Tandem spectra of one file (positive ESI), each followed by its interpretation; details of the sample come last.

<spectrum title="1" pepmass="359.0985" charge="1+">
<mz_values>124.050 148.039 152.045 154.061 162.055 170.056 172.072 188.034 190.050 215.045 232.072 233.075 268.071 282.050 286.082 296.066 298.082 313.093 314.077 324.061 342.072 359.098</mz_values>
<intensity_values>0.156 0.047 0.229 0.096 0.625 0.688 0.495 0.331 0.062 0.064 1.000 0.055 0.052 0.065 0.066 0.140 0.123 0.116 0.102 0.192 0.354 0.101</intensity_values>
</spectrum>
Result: Ion C16H15N4O6+, likely [M+H]+ of C16H14N4O6; structure open. (p = 0.84). RT 69 s.
Peaks:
124.050 = C5H6N3O+
148.039 = C8H6NO2+
152.045 = C6H6N3O2+
154.061 = C6H8N3O2+
162.055 = C9H8NO2+
170.056 = C6H8N3O3+
172.072 = C6H10N3O3+
188.034 = C10H6NO3+
190.050 = C10H8NO3+
215.045 = C11H7N2O3+
232.072 = C11H10N3O3+
268.071 = C14H10N3O3+ (C2H5NO3 lost)
282.050 = C14H8N3O4+ (C2H7NO2 lost)
286.082 = C14H12N3O4+ (C2H3NO2 lost)
296.066 = C15H10N3O4+ (CH5NO2 lost)
298.082 = C15H12N3O4+ (CH3NO2 lost)
313.093 = C15H13N4O4+ (CH2O2 lost)
314.077 = C15H12N3O5+ (CH3NO lost)
324.061 = C16H10N3O5+ (H2O + NH3 lost)
342.072 = C16H12N3O6+ (NH3 lost)
359.098 = C16H15N4O6+ (precursor)

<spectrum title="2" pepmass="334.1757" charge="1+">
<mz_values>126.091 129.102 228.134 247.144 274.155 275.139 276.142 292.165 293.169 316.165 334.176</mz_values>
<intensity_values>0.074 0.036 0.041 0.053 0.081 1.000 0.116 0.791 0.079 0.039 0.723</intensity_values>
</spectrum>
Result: Ion C17H24N3O4+, likely [M+H]+ of C17H23N3O4; structure open. (p = 0.94). RT 69 s.
Peaks:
126.091 = C7H12NO+
228.134 = C10H18N3O3+
247.144 = C14H19N2O2+ (C3H5NO2 lost)
274.155 = C15H20N3O2+ (C2H4O2 lost)
275.139 = C15H19N2O3+ (C2H5NO lost)
292.165 = C15H22N3O3+ (C2H2O lost)
334.176 = C17H24N3O4+ (precursor)

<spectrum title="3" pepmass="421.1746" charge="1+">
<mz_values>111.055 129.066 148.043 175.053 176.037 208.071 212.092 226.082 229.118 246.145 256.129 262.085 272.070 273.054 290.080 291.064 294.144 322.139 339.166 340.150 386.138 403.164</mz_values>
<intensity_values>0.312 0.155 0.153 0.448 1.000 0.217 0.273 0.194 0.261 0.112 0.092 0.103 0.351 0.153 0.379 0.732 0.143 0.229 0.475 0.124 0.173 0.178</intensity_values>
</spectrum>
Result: Ion C16H29N4O7S+, likely [M+H]+ of C16H28N4O7S; structure open. (p = 1.00). RT 99 s.
Peaks:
111.055 = C5H7N2O+
129.066 = C5H9N2O2+
148.043 = C5H10NO2S+
176.037 = C6H10NO3S+
208.071 = C9H10N3O3+
212.092 = C10H14NO4+
226.082 = C9H12N3O4+
229.118 = C10H17N2O4+
246.145 = C10H20N3O4+
256.129 = C11H18N3O4+
262.085 = C9H16N3O4S+
272.070 = C10H14N3O4S+
273.054 = C10H13N2O5S+
290.080 = C10H16N3O5S+
291.064 = C10H15N2O6S+
294.144 = C14H20N3O4+
322.139 = C15H20N3O5+ (CH9NO2S lost)
339.166 = C15H23N4O5+ (CH6O2S lost)
340.150 = C15H22N3O6+ (CH7NOS lost)
386.138 = C16H24N3O6S+ (H2O + NH3 lost)
403.164 = C16H27N4O6S+ (H2O lost)

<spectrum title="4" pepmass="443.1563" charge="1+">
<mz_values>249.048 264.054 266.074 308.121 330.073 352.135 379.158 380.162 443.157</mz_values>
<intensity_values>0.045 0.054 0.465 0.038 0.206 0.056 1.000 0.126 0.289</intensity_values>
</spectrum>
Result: Ion C16H28N4NaO7S+, likely [M+Na]+ of C16H28N4O7S; structure open. Another ion of the same compound would help confirm this. (p = 0.93). RT 99 s.
Peaks:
249.048 = C9H10N2NaO5+
264.054 = C9H14NO6S+
266.074 = C9H13N3NaO5+
330.073 = C10H17N3NaO6S+
379.158 = C15H24N4NaO6+ (CH4OS lost)
443.157 = C16H28N4NaO7S+ (precursor)

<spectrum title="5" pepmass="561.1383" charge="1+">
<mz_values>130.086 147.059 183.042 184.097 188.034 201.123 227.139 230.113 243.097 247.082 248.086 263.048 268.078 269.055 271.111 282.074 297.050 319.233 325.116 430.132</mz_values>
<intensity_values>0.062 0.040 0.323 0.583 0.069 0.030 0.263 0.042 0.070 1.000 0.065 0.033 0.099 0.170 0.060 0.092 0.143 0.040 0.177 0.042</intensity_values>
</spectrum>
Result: No annotation. RT 100 s.

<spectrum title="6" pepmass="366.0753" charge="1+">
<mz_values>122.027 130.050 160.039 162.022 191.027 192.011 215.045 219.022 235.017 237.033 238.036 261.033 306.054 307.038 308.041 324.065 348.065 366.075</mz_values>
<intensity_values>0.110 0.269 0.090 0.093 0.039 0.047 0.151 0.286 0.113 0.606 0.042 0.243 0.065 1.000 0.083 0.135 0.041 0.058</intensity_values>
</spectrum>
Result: Ion C15H16N3O6S+, likely [M+H]+ of C15H15N3O6S; structure open. (p = 0.90). RT 104 s.
Peaks:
122.027 = C3H8NO2S+
130.050 = C5H8NO3+
160.039 = C9H6NO2+
162.022 = C5H8NO3S+
192.011 = C9H6NO2S+
215.045 = C11H7N2O3+
219.022 = C10H7N2O2S+
235.017 = C10H7N2O3S+
237.033 = C10H9N2O3S+
261.033 = C12H9N2O3S+
306.054 = C13H12N3O4S+ (C2H4O2 lost)
307.038 = C13H11N2O5S+ (C2H5NO lost)
324.065 = C13H14N3O5S+ (C2H2O lost)
348.065 = C15H14N3O5S+ (H2O lost)
366.075 = C15H16N3O6S+ (precursor)

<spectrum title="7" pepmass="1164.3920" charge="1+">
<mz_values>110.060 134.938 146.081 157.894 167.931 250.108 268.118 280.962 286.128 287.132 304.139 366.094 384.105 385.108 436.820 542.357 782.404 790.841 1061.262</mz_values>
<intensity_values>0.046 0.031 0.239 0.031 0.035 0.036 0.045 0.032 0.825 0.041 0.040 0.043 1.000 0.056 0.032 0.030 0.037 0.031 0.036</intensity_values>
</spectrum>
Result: No confident match or formula. RT 108 s.

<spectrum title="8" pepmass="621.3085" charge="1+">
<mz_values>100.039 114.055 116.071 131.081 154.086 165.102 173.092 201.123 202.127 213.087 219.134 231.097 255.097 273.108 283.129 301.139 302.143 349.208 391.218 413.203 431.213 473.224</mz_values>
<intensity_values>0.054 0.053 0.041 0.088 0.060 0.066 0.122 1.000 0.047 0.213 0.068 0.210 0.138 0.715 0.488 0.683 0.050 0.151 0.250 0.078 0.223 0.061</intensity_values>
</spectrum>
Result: Ion C25H45N6O12+, likely [M+H]+ of C25H44N6O12; structure open. (p = 0.98). RT 108 s.
Peaks:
100.039 = C4H6NO2+
114.055 = C5H8NO2+
116.071 = C5H10NO2+
131.081 = C5H11N2O2+
154.086 = C8H12NO2+
165.102 = C9H13N2O+
173.092 = C7H13N2O3+
213.087 = C9H13N2O4+
219.134 = C9H19N2O4+
231.097 = C9H15N2O5+
255.097 = C11H15N2O5+
273.108 = C11H17N2O6+
283.129 = C13H19N2O5+
301.139 = C13H21N2O6+
349.208 = C14H29N4O6+
391.218 = C16H31N4O7+
413.203 = C18H29N4O7+
431.213 = C18H31N4O8+
473.224 = C20H33N4O9+

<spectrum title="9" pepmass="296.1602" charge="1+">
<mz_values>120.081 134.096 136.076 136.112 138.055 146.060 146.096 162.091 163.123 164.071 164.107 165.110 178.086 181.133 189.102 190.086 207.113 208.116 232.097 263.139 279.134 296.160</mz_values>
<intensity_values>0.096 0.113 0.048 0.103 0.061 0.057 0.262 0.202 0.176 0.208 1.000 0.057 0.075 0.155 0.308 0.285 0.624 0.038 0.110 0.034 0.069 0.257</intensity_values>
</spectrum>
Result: Ion C14H22N3O4+, likely [M+H]+ of C14H21N3O4; structure open. (p = 0.84). RT 109 s.
Peaks:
120.081 = C8H10N+
134.096 = C9H12N+
136.076 = C8H10NO+
136.112 = C9H14N+
138.055 = C7H8NO2+
146.060 = C9H8NO+
146.096 = C10H12N+
162.091 = C10H12NO+
163.123 = C10H15N2+
164.071 = C9H10NO2+
164.107 = C10H14NO+
178.086 = C10H12NO2+
181.133 = C10H17N2O+
189.102 = C11H13N2O+
190.086 = C11H12NO2+
207.113 = C11H15N2O2+ (C3H7NO2 lost)
232.097 = C13H14NO3+ (CH8N2O lost)
279.134 = C14H19N2O4+ (NH3 lost)
296.160 = C14H22N3O4+ (precursor)

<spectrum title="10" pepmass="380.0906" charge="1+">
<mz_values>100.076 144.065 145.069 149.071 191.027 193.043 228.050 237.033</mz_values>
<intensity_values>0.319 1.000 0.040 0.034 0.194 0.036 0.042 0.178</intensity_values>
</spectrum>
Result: Best formula C16H17N3O6S as [M+H]+; not identified further. RT 112 s.
Peaks:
100.076 = C5H10NO+
144.065 = C6H10NO3+
191.027 = C9H7N2OS+
228.050 = C9H10NO6+
237.033 = C10H9N2O3S+

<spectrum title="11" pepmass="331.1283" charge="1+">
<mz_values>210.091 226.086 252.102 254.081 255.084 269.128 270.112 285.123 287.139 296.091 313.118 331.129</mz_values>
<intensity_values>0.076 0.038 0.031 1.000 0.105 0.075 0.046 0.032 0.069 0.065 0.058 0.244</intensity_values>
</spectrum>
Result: Ion formula probably C17H19N2O5+. (p = 0.79). RT 114 s.
Peaks:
210.091 = C14H12NO+
254.081 = C15H12NO3+ (C2H7NO2 lost)
269.128 = C16H17N2O2+ (CH2O3 lost)
270.112 = C16H16NO3+ (CH3NO2 lost)
287.139 = C16H19N2O3+ (CO2 lost)
296.091 = C17H14NO4+ (H2O + NH3 lost)
313.118 = C17H17N2O4+ (H2O lost)
331.129 = C17H19N2O5+ (precursor)

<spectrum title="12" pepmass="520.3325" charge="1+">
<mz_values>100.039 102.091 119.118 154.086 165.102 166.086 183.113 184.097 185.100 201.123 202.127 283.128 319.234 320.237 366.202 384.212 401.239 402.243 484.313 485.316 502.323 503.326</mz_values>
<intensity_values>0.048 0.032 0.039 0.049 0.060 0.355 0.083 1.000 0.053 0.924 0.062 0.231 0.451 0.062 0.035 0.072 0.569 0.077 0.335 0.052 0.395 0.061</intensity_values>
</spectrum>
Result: Ion C23H46N5O8+, likely [M+H]+ of C23H45N5O8; structure open. Likely class: Fatty Acyls. (p = 0.98). RT 118 s.
Peaks:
100.039 = C4H6NO2+
154.086 = C8H12NO2+
165.102 = C9H13N2O+
166.086 = C9H12NO2+
183.113 = C9H15N2O2+
184.097 = C9H14NO3+
283.128 = C13H19N2O5+
319.234 = C14H31N4O4+
401.239 = C18H33N4O6+
484.313 = C23H42N5O6+ (2 H2O lost)
502.323 = C23H44N5O7+ (H2O lost)

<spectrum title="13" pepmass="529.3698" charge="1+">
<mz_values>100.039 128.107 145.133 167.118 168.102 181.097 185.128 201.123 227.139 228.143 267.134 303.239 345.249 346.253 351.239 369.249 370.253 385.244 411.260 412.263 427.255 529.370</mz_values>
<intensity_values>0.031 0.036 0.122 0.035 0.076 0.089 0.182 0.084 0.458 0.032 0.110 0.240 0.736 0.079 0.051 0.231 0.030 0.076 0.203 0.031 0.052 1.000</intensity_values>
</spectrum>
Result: Ion C25H49N6O6+, likely [M+H]+ of C25H48N6O6; structure open. (p = 0.98). RT 119 s.
Ranked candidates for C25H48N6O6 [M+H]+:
CC(=O)NCCCCCNC(=O)CCC(=O)NCCCCCNC(=O)CCC(=O)N(O)CCCCCN (in silico): 5%
CC(=O)NCCCCCNC(=O)CCC(=O)N(O)CCCCCNC(=O)CCC(=O)NCCCCCN (in silico): 4%
CC(=O)NCCCCCNC(=O)CCC(=O)NCCCCCNC(=O)CCC(=O)NCCCCCNO: 3%
something else: 88%
Peaks:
100.039 = C4H6NO2+
128.107 = C7H14NO+
145.133 = C7H17N2O+
167.118 = C9H15N2O+
168.102 = C9H14NO2+
181.097 = C9H13N2O2+
185.128 = C9H17N2O2+
227.139 = C11H19N2O3+
267.134 = C13H19N2O4+
303.239 = C14H31N4O3+
345.249 = C16H33N4O4+
351.239 = C18H31N4O3+
369.249 = C18H33N4O4+
385.244 = C18H33N4O5+
411.260 = C20H35N4O5+
427.255 = C20H35N4O6+
529.370 = C25H49N6O6+ (precursor)

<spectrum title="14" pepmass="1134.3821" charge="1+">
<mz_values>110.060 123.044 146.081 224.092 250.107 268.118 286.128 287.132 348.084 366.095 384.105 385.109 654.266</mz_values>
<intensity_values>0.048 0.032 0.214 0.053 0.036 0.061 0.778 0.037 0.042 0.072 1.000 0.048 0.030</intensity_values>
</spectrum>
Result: No confident match or formula. RT 123 s.

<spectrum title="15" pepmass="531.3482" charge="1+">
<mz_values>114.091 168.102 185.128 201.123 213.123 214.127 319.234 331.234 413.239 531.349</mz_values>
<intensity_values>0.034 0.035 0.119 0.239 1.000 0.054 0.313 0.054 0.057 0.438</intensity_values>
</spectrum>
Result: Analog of deferoxamine (CC(=O)N(O)CCCCCNC(=O)CCC(=O)N(O)CCCCCNC(=O)CCC(=O)N(O)CCCCCN); mass difference -30.0106, -CH2O. Formula C24H46N6O7, [M+H]+. Treat the relationship as a lead only. RT 123 s.
Peaks:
114.091 = C6H12NO+
168.102 = C9H14NO2+
213.123 = C10H17N2O3+
319.234 = C14H31N4O4+
331.234 = C15H31N4O4+
531.349 = C24H47N6O7+ (precursor)

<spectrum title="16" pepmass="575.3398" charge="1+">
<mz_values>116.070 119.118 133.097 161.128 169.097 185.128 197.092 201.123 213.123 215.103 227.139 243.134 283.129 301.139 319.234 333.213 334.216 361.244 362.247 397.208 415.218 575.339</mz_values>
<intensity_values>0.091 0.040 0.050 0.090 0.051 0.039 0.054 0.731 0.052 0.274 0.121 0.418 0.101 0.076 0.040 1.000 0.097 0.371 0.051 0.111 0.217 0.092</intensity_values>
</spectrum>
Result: Ion C25H47N6O9+, likely [M+H]+ of C25H46N6O9; structure open. (p = 0.93). RT 124 s.
Peaks:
116.070 = C5H10NO2+
133.097 = C5H13N2O2+
161.128 = C7H17N2O2+
169.097 = C8H13N2O2+
197.092 = C9H13N2O3+
213.123 = C10H17N2O3+
215.103 = C9H15N2O4+
227.139 = C11H19N2O3+
243.134 = C11H19N2O4+
283.129 = C13H19N2O5+
301.139 = C13H21N2O6+
319.234 = C14H31N4O4+
333.213 = C14H29N4O5+
361.244 = C16H33N4O5+
397.208 = C18H29N4O6+
415.218 = C18H31N4O7+
575.339 = C25H47N6O9+ (precursor)

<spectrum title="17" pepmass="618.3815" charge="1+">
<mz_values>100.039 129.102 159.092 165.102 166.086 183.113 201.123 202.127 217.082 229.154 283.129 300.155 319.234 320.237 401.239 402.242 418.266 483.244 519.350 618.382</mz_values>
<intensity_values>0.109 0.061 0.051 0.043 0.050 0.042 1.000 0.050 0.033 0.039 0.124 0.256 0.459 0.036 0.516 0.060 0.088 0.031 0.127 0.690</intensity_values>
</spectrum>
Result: Ion C27H52N7O9+, likely [M+H]+ of C27H51N7O9; structure open. (p = 0.99). RT 130 s.
Ranked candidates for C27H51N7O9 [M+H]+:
NCCCCCN(O)C(=O)CCC(=O)NCCCCCN(O)C(=O)CCC(=O)NCCCCCN(O)C(=O)CCC(N)=O (in silico): 13%
something else: 87%
Peaks:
100.039 = C4H6NO2+
129.102 = C6H13N2O+
159.092 = C10H11N2+
165.102 = C9H13N2O+
166.086 = C9H12NO2+
183.113 = C9H15N2O2+
283.129 = C13H19N2O5+
300.155 = C13H22N3O5+
319.234 = C14H31N4O4+
401.239 = C18H33N4O6+
418.266 = C18H36N5O6+
519.350 = C23H47N6O7+ (C4H5NO2 lost)
618.382 = C27H52N7O9+ (precursor)

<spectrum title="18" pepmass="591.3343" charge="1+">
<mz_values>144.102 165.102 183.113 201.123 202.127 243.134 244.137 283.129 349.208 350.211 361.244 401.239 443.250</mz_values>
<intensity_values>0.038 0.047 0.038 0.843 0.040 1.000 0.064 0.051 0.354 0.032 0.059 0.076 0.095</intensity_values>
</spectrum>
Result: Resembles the [M+H]+ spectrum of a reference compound (CC(=O)N(O)CCCCNC(=O)CCC(=O)N(O)CCCCCNC(=O)CCC(=O)N(O)CCCCCN, m/z 547.3450); the precursor differs by +CO2. Formula C25H46N6O10, [M+H]+. Suggests a carboxyl group added. The link is tentative. RT 130 s.
Peaks:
144.102 = C7H14NO2+
165.102 = C9H13N2O+
183.113 = C9H15N2O2+
243.134 = C11H19N2O4+
283.129 = C13H19N2O5+
349.208 = C14H29N4O6+
361.244 = C16H33N4O5+
401.239 = C18H33N4O6+

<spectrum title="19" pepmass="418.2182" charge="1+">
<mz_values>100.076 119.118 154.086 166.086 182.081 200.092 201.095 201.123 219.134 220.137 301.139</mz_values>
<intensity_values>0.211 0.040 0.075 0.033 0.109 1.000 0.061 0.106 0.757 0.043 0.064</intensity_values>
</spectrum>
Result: Ion C18H32N3O8+, likely [M+H]+ of C18H31N3O8; structure open. (p = 0.92). RT 134 s.
Peaks:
100.076 = C5H10NO+
154.086 = C8H12NO2+
182.081 = C9H12NO3+
200.092 = C9H14NO4+
219.134 = C9H19N2O4+
301.139 = C13H21N2O6+

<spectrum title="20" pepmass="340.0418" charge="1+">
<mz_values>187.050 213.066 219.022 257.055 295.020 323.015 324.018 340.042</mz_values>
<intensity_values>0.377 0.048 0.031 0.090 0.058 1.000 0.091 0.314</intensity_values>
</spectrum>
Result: Level 4: C13H14N3O4S2+. RT 141 s.
Peaks:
187.050 = C10H7N2O2+
213.066 = C12H9N2O2+
257.055 = C13H9N2O4+ (H5NS2 lost)
295.020 = C12H11N2O3S2+ (CH3NO lost)
323.015 = C13H11N2O4S2+ (NH3 lost)
340.042 = C13H14N3O4S2+ (precursor)

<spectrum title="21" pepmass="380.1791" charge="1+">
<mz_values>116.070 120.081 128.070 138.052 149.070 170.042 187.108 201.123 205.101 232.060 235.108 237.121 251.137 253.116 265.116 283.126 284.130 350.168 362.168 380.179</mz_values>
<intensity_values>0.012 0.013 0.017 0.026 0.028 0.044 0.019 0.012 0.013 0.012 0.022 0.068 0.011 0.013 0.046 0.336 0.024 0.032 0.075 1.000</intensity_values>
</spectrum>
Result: Ion C16H27N3NaO6+, likely [M+Na]+ of C16H27N3O6; structure open. Likely class: Carboxylic acids and derivatives. (p = 0.95). RT 146 s.
Peaks:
128.070 = C6H10NO2+
138.052 = C5H9NNaO2+
149.070 = C8H9N2O+
170.042 = C5H9NNaO4+
187.108 = C8H15N2O3+
235.108 = C12H15N2O3+
237.121 = C10H18N2NaO3+
265.116 = C11H18N2NaO4+
283.126 = C11H20N2NaO5+ (C5H7NO lost)
350.168 = C15H25N3NaO5+ (CH2O lost)
362.168 = C16H25N3NaO5+ (H2O lost)
380.179 = C16H27N3NaO6+ (precursor)

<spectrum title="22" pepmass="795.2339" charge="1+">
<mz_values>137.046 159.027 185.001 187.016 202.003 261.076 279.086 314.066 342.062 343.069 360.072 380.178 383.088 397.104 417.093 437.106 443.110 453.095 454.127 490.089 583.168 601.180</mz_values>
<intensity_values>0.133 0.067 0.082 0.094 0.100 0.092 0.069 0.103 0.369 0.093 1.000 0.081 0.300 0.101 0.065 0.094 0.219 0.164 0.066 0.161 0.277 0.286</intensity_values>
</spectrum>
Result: Unassigned. RT 150 s.

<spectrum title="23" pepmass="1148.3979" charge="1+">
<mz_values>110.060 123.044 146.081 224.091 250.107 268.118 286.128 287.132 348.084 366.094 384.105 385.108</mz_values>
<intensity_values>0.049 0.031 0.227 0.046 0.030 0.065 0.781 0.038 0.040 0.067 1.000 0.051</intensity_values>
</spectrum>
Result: Unknown. RT 151 s.

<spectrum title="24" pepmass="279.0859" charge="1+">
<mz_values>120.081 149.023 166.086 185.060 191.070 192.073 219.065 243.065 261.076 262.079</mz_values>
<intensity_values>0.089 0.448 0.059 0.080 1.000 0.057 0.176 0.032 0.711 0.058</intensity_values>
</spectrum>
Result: The ion is C14H15O6+. (p = 1.00). RT 152 s.
Peaks:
149.023 = C8H5O3+
185.060 = C12H9O2+ (C2H6O4 lost)
191.070 = C11H11O3+ (C3H4O3 lost)
219.065 = C12H11O4+ (C2H4O2 lost)
261.076 = C14H13O5+ (H2O lost)

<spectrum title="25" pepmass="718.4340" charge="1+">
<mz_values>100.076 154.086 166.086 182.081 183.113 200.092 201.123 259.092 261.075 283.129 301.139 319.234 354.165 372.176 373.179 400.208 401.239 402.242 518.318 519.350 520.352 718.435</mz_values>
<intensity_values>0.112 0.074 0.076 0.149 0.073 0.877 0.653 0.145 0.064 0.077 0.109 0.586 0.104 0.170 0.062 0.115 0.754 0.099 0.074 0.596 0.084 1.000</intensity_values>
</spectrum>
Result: Ion C32H60N7O11+, likely [M+H]+ of C32H59N7O11; structure open. (p = 0.93). RT 153 s.
Peaks:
100.076 = C5H10NO+
154.086 = C8H12NO2+
166.086 = C9H12NO2+
182.081 = C9H12NO3+
183.113 = C9H15N2O2+
200.092 = C9H14NO4+
259.092 = C10H15N2O6+
261.075 = C14H13O5+
283.129 = C13H19N2O5+
301.139 = C13H21N2O6+
319.234 = C14H31N4O4+
354.165 = C16H24N3O6+
372.176 = C16H26N3O7+
400.208 = C18H30N3O7+
401.239 = C18H33N4O6+
518.318 = C23H44N5O8+
519.350 = C23H47N6O7+
718.435 = C32H60N7O11+ (precursor)

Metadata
Source: Streptomyces sp.
MS platform: Q Exactive
Extract: methanol
Medium: ISP-2 agar
Material: culture extract
Method: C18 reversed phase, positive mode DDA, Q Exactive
Time: 14 days
Title: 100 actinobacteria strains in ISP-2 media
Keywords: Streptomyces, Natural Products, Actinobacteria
